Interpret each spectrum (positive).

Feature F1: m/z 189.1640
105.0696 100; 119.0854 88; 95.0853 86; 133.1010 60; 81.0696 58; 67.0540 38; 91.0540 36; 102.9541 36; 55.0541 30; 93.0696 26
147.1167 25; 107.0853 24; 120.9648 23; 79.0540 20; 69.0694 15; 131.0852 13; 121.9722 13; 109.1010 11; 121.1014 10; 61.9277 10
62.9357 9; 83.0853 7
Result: Ion formula C14H21+; adduct and structure open. (p = 1.00). RT 615 s.
Peak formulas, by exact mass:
m/z 55.0541 C4H7+
m/z 67.0540 C5H7+
m/z 69.0694 C5H9+
m/z 79.0540 C6H7+
m/z 81.0696 C6H9+
m/z 83.0853 C6H11+
m/z 91.0540 C7H7+
m/z 93.0696 C7H9+
m/z 95.0853 C7H11+
m/z 105.0696 C8H9+
m/z 107.0853 C8H11+
m/z 109.1010 C8H13+
m/z 119.0854 C9H11+
m/z 121.1014 C9H13+
m/z 131.0852 C10H11+
m/z 133.1010 C10H13+
m/z 147.1167 C11H15+

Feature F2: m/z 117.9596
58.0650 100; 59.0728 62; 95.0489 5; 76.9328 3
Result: No confident match or formula. RT 643 s.

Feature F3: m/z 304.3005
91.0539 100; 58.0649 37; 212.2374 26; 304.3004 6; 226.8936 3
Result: Ion formula C21H38N+; adduct and structure open. Class: Benzene and substituted derivatives. (p = 1.00). RT 654 s.
Peak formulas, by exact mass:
m/z 58.0649 C3H8N+
m/z 91.0539 C7H7+
m/z 212.2374 C14H30N+
m/z 304.3004 C21H38N+ (precursor)

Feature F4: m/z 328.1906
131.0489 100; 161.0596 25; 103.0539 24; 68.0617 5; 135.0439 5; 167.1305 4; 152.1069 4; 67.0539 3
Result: Ion formula C20H26NO3+; adduct and structure open. Class: Benzodioxoles. (p = 1.00). RT 660 s.
Peak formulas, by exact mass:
m/z 103.0539 C8H7+
m/z 131.0489 C9H7O+
m/z 135.0439 C8H7O2+
m/z 161.0596 C10H9O2+

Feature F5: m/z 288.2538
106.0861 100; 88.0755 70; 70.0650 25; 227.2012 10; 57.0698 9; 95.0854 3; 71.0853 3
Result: Lauryl diethanolamide, C16H33NO3, [M+H]+, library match (level 2). SMILES CCCCCCCCCCCC(=O)N(CCO)CCO Chain isomers are possible. (Fatty Acyls). RT 635 s.
Peak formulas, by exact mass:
m/z 57.0698 C4H9+
m/z 70.0650 C4H8N+
m/z 71.0853 C5H11+
m/z 88.0755 C4H10NO+
m/z 95.0854 C7H11+
m/z 106.0861 C4H12NO2+
m/z 227.2012 C14H27O2+

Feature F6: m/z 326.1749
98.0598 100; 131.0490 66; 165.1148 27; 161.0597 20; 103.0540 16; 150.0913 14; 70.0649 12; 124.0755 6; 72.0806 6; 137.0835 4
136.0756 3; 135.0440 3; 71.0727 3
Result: Ion formula C20H24NO3+; adduct and structure open. Class: Benzodioxoles. (p = 1.00). RT 641 s.
Peak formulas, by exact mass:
m/z 70.0649 C4H8N+
m/z 72.0806 C4H10N+
m/z 98.0598 C5H8NO+
m/z 103.0540 C8H7+
m/z 124.0755 C7H10NO+
m/z 131.0490 C9H7O+
m/z 150.0913 C9H12NO+
m/z 161.0597 C10H9O2+
m/z 165.1148 C10H15NO+•

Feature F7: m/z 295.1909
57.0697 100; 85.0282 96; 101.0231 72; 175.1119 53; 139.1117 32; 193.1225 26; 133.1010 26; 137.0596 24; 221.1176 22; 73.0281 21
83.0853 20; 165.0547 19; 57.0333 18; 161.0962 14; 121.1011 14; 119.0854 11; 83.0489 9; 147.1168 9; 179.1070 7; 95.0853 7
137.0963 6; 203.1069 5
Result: Ion formula C17H27O4+; adduct and structure open. (p = 1.00). RT 609 s.
Peak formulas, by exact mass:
m/z 57.0333 C3H5O+
m/z 57.0697 C4H9+
m/z 73.0281 C3H5O2+
m/z 83.0489 C5H7O+
m/z 83.0853 C6H11+
m/z 85.0282 C4H5O2+
m/z 95.0853 C7H11+
m/z 101.0231 C4H5O3+
m/z 119.0854 C9H11+
m/z 121.1011 C9H13+
m/z 133.1010 C10H13+
m/z 137.0596 C8H9O2+
m/z 137.0963 C9H13O+
m/z 139.1117 C9H15O+
m/z 147.1168 C11H15+
m/z 161.0962 C11H13O+
m/z 165.0547 C9H9O3+
m/z 175.1119 C12H15O+
m/z 179.1070 C11H15O2+
m/z 193.1225 C12H17O2+
m/z 221.1176 C13H17O3+

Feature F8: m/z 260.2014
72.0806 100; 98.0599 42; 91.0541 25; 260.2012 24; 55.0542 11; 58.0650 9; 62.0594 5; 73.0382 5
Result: Ion formula C17H26NO+; adduct and structure open. (p = 0.99). RT 654 s.
Peak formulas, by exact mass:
m/z 55.0542 C4H7+
m/z 58.0650 C3H8N+
m/z 62.0594 C2H8NO+
m/z 72.0806 C4H10N+
m/z 91.0541 C7H7+
m/z 98.0599 C5H8NO+
m/z 260.2012 C17H26NO+ (precursor)

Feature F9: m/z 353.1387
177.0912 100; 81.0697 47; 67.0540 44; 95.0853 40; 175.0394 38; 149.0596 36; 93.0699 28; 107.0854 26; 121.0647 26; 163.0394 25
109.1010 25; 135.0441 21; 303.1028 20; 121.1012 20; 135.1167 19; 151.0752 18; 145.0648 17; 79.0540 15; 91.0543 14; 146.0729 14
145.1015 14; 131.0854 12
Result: Ion formula probably C21H21O5+. (p = 0.52). RT 637 s.
Peak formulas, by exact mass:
m/z 67.0540 C5H7+
m/z 79.0540 C6H7+
m/z 81.0697 C6H9+
m/z 91.0543 C7H7+
m/z 93.0699 C7H9+
m/z 95.0853 C7H11+
m/z 107.0854 C8H11+
m/z 109.1010 C8H13+
m/z 121.0647 C8H9O+
m/z 121.1012 C9H13+
m/z 131.0854 C10H11+
m/z 135.0441 C8H7O2+
m/z 135.1167 C10H15+
m/z 145.0648 C10H9O+
m/z 145.1015 C11H13+
m/z 146.0729 C10H10O+•
m/z 149.0596 C9H9O2+
m/z 151.0752 C9H11O2+
m/z 163.0394 C9H7O3+
m/z 175.0394 C10H7O3+
m/z 177.0912 C11H13O2+

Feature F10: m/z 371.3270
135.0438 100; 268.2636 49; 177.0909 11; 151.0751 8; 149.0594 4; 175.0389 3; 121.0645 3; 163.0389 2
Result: Ion formula C21H43N2O3+; adduct and structure open. (p = 0.97). RT 633 s.
Peak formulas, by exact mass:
m/z 135.0438 C8H7O2+
m/z 151.0751 C9H11O2+
m/z 177.0909 C11H13O2+
m/z 268.2636 C17H34NO+

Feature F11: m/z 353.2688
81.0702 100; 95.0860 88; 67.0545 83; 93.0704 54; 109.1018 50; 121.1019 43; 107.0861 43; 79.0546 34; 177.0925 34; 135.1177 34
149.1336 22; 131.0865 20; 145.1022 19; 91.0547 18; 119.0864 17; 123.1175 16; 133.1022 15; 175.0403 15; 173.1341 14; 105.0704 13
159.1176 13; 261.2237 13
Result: [M+H]+ of MG 18:3, C21H36O4. (p = 0.91). RT 636 s.
Peak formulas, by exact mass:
m/z 67.0545 C5H7+
m/z 79.0546 C6H7+
m/z 81.0702 C6H9+
m/z 91.0547 C7H7+
m/z 93.0704 C7H9+
m/z 95.0860 C7H11+
m/z 105.0704 C8H9+
m/z 107.0861 C8H11+
m/z 109.1018 C8H13+
m/z 119.0864 C9H11+
m/z 121.1019 C9H13+
m/z 123.1175 C9H15+
m/z 135.1177 C10H15+
m/z 159.1176 C12H15+

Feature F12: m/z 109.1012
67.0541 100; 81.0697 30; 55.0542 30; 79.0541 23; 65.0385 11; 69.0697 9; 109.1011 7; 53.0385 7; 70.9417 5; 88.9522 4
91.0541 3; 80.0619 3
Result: Ion formula C8H13+; adduct and structure open. (p = 1.00). RT 608 s.
Peak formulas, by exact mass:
m/z 53.0385 C4H5+
m/z 55.0542 C4H7+
m/z 65.0385 C5H5+
m/z 67.0541 C5H7+
m/z 69.0697 C5H9+
m/z 79.0541 C6H7+
m/z 81.0697 C6H9+
m/z 109.1011 C8H13+ (precursor)

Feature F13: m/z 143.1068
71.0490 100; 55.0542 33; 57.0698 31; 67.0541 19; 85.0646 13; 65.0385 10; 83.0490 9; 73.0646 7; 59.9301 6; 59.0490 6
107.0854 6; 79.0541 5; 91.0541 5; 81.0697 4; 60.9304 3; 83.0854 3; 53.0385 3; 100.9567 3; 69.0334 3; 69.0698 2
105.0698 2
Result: Ion formula C8H15O2+; adduct and structure open. (p = 1.00). RT 607 s.
Peak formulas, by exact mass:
m/z 55.0542 C4H7+
m/z 57.0698 C4H9+
m/z 59.0490 C3H7O+
m/z 65.0385 C5H5+
m/z 67.0541 C5H7+
m/z 71.0490 C4H7O+
m/z 73.0646 C4H9O+
m/z 79.0541 C6H7+
m/z 83.0490 C5H7O+
m/z 85.0646 C5H9O+
m/z 91.0541 C7H7+
m/z 107.0854 C8H11+

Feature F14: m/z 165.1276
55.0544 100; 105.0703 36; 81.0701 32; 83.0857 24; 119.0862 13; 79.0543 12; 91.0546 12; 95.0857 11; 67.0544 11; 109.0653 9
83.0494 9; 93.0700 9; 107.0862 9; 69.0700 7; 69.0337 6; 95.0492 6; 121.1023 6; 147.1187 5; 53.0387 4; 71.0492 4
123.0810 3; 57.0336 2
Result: Ion formula C11H17O+; adduct and structure open. (p = 1.00). RT 629 s.
Peak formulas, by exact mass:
m/z 53.0387 C4H5+
m/z 55.0544 C4H7+
m/z 67.0544 C5H7+
m/z 69.0337 C4H5O+
m/z 69.0700 C5H9+
m/z 79.0543 C6H7+
m/z 81.0701 C6H9+
m/z 83.0494 C5H7O+
m/z 83.0857 C6H11+
m/z 91.0546 C7H7+
m/z 93.0700 C7H9+
m/z 95.0492 C6H7O+
m/z 95.0857 C7H11+
m/z 105.0703 C8H9+
m/z 107.0862 C8H11+
m/z 109.0653 C7H9O+
m/z 119.0862 C9H11+

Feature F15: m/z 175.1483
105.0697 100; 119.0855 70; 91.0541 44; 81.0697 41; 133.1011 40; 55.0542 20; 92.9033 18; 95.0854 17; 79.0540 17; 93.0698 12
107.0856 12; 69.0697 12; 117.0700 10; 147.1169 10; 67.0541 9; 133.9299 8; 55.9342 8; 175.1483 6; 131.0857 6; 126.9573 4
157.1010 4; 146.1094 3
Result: Ion formula C13H19+; adduct and structure open. (p = 1.00). RT 608 s.
Peak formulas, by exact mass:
m/z 55.0542 C4H7+
m/z 67.0541 C5H7+
m/z 69.0697 C5H9+
m/z 79.0540 C6H7+
m/z 81.0697 C6H9+
m/z 91.0541 C7H7+
m/z 93.0698 C7H9+
m/z 95.0854 C7H11+
m/z 105.0697 C8H9+
m/z 107.0856 C8H11+
m/z 117.0700 C9H9+
m/z 119.0855 C9H11+
m/z 131.0857 C10H11+
m/z 133.1011 C10H13+
m/z 147.1169 C11H15+
m/z 175.1483 C13H19+ (precursor)

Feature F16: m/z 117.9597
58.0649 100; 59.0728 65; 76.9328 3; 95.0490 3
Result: No annotation. RT 656 s.

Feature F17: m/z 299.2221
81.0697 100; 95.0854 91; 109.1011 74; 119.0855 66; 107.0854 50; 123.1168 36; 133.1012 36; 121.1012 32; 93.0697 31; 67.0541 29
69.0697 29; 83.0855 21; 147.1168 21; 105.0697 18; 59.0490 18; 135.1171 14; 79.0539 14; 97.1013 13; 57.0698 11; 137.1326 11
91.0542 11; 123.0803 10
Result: Ion formula C17H31O4+; adduct and structure open. (p = 1.00). RT 649 s.
Peak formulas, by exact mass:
m/z 57.0698 C4H9+
m/z 59.0490 C3H7O+
m/z 67.0541 C5H7+
m/z 69.0697 C5H9+
m/z 79.0539 C6H7+
m/z 81.0697 C6H9+
m/z 83.0855 C6H11+
m/z 91.0542 C7H7+
m/z 93.0697 C7H9+
m/z 95.0854 C7H11+
m/z 97.1013 C7H13+
m/z 105.0697 C8H9+
m/z 107.0854 C8H11+
m/z 109.1011 C8H13+
m/z 119.0855 C9H11+
m/z 121.1012 C9H13+
m/z 123.0803 C8H11O+
m/z 123.1168 C9H15+
m/z 133.1012 C10H13+
m/z 135.1171 C10H15+
m/z 137.1326 C10H17+
m/z 147.1168 C11H15+

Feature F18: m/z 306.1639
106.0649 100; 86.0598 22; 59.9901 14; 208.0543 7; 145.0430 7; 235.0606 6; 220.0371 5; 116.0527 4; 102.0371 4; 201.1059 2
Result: Level 3: C16H23N3OS | [M+H]+ | buprofezin or isomer | CC(C)N1C(=O)N(c2ccccc2)CSC1=NC(C)(C)C. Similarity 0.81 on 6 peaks. RT 636 s.
Peak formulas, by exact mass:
m/z 86.0598 C4H8NO+
m/z 106.0649 C7H8N+
m/z 116.0527 C5H10NS+
m/z 145.0430 C5H9N2OS+
m/z 201.1059 C9H17N2OS+
m/z 208.0543 C9H10N3OS+

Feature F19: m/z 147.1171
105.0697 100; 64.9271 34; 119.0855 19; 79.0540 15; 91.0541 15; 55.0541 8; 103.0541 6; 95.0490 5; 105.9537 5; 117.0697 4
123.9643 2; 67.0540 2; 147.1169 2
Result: Ion formula C11H15+; adduct and structure open. (p = 0.98). RT 675 s.
Peak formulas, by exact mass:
m/z 55.0541 C4H7+
m/z 79.0540 C6H7+
m/z 91.0541 C7H7+
m/z 103.0541 C8H7+
m/z 105.0697 C8H9+
m/z 117.0697 C9H9+
m/z 119.0855 C9H11+
m/z 147.1169 C11H15+ (precursor)

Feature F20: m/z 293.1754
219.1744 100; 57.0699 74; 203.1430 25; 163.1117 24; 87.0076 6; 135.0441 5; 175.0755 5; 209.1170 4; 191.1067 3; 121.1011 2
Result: Likely formula C17H24O4 ([M+H]+, ion C17H25O4+). (p = 0.99). RT 669 s.
Structure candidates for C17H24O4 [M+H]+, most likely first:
0.48 3-(3,5-ditert-butyl-4-hydroxyphenyl)-2-oxopropanoic acid, CC(C)(C)c1cc(CC(=O)C(=O)O)cc(C(C)(C)C)c1O
0.52 not listed
Peak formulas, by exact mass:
m/z 57.0699 C4H9+
m/z 87.0076 C3H3O3+
m/z 135.0441 C8H7O2+
m/z 163.1117 C11H15O+
m/z 175.0755 C11H11O2+
m/z 203.1430 C14H19O+
m/z 209.1170 C12H17O3+
m/z 219.1744 C15H23O+

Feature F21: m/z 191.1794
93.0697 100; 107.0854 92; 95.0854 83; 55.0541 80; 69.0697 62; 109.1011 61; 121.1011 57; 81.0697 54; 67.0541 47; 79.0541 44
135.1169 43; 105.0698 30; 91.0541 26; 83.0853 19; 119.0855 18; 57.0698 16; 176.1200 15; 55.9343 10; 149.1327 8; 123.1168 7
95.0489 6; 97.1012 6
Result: Ion formula C14H23+; adduct and structure open. (p = 1.00). RT 607 s.
Peak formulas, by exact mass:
m/z 55.0541 C4H7+
m/z 57.0698 C4H9+
m/z 67.0541 C5H7+
m/z 69.0697 C5H9+
m/z 79.0541 C6H7+
m/z 81.0697 C6H9+
m/z 83.0853 C6H11+
m/z 91.0541 C7H7+
m/z 93.0697 C7H9+
m/z 95.0854 C7H11+
m/z 97.1012 C7H13+
m/z 105.0698 C8H9+
m/z 107.0854 C8H11+
m/z 109.1011 C8H13+
m/z 119.0855 C9H11+
m/z 121.1011 C9H13+
m/z 123.1168 C9H15+
m/z 135.1169 C10H15+
m/z 149.1327 C11H17+

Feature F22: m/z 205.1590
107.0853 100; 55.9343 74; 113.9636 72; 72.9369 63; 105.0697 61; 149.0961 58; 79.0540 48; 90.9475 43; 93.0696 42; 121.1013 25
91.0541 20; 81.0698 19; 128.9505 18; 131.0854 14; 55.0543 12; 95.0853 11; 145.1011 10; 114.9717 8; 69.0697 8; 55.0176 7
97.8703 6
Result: Ion formula C14H21O+; adduct and structure open. (p = 0.99). RT 653 s.
Peak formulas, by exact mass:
m/z 55.0176 C3H3O+
m/z 55.0543 C4H7+
m/z 69.0697 C5H9+
m/z 79.0540 C6H7+
m/z 81.0698 C6H9+
m/z 91.0541 C7H7+
m/z 93.0696 C7H9+
m/z 95.0853 C7H11+
m/z 105.0697 C8H9+
m/z 107.0853 C8H11+
m/z 121.1013 C9H13+
m/z 131.0854 C10H11+
m/z 145.1011 C11H13+
m/z 149.0961 C10H13O+

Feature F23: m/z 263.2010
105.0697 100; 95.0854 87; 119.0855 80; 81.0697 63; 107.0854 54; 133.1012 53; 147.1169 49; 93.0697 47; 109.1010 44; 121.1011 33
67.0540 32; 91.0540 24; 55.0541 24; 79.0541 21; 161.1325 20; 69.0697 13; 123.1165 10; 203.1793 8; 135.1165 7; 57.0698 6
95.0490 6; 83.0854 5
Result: Ion formula C17H27O2+; adduct and structure open. Class: Prenol lipids. (p = 1.00). RT 676 s.
Peak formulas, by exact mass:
m/z 55.0541 C4H7+
m/z 57.0698 C4H9+
m/z 67.0540 C5H7+
m/z 69.0697 C5H9+
m/z 79.0541 C6H7+
m/z 81.0697 C6H9+
m/z 83.0854 C6H11+
m/z 91.0540 C7H7+
m/z 93.0697 C7H9+
m/z 95.0490 C6H7O+
m/z 95.0854 C7H11+
m/z 105.0697 C8H9+
m/z 107.0854 C8H11+
m/z 109.1010 C8H13+
m/z 119.0855 C9H11+
m/z 121.1011 C9H13+
m/z 123.1165 C9H15+
m/z 133.1012 C10H13+
m/z 135.1165 C10H15+
m/z 147.1169 C11H15+
m/z 161.1325 C12H17+
m/z 203.1793 C15H23+

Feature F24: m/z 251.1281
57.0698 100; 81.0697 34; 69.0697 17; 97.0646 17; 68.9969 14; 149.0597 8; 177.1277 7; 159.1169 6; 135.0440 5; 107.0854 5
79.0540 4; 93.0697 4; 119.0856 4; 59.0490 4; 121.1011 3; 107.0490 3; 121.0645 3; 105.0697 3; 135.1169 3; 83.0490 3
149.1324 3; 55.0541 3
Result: Likely formula C14H18O4 ([M+H]+, ion C14H19O4+). (p = 0.99). RT 619 s.
Structure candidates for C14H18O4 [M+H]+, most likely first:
0.10 3,6-ditert-butylfuro[3,2-b]furan-2,5-dione, CC(C)(C)C1=C2OC(=O)C(C(C)(C)C)=C2OC1=O
0.07 1,4-ditert-butylfuro[3,4-c]furan-3,6-dione, CC(C)(C)C1=C2C(=O)OC(C(C)(C)C)=C2C(=O)O1
0.06 C=CC1(C)COC(=O)C12OC(C(C)CC)=CC2=O
0.77 not listed
Peak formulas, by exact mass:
m/z 57.0698 C4H9+
m/z 68.9969 C3HO2+
m/z 69.0697 C5H9+
m/z 79.0540 C6H7+
m/z 81.0697 C6H9+
m/z 93.0697 C7H9+
m/z 97.0646 C6H9O+
m/z 107.0854 C8H11+
m/z 135.0440 C8H7O2+
m/z 149.0597 C9H9O2+
m/z 159.1169 C12H15+
m/z 177.1277 C12H17O+

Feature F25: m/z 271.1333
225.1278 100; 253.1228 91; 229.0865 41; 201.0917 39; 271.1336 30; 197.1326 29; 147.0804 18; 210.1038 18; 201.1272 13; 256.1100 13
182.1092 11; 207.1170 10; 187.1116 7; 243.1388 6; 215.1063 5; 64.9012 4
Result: Ion formula C17H19O3+; adduct and structure open. (p = 0.99). RT 622 s.
Peak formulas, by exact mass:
m/z 147.0804 C10H11O+
m/z 182.1092 C14H14+•
m/z 187.1116 C13H15O+
m/z 197.1326 C15H17+
m/z 201.0917 C13H13O2+
m/z 201.1272 C14H17O+
m/z 207.1170 C16H15+
m/z 210.1038 C15H14O+•
m/z 215.1063 C14H15O2+
m/z 225.1278 C16H17O+
m/z 229.0865 C14H13O3+
m/z 253.1228 C17H17O2+
m/z 256.1100 C16H16O3+•
m/z 271.1336 C17H19O3+ (precursor)

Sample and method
Sample origin: Piper
Instrument: Orbitrap ID-X
Study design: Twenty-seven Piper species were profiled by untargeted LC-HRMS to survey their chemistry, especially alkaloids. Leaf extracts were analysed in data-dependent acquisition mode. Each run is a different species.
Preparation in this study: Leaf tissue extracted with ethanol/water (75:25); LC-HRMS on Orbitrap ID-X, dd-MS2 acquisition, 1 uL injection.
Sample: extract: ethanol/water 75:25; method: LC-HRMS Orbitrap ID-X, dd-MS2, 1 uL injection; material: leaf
Study: Piper Plants LC-HRMS Screening
Tags: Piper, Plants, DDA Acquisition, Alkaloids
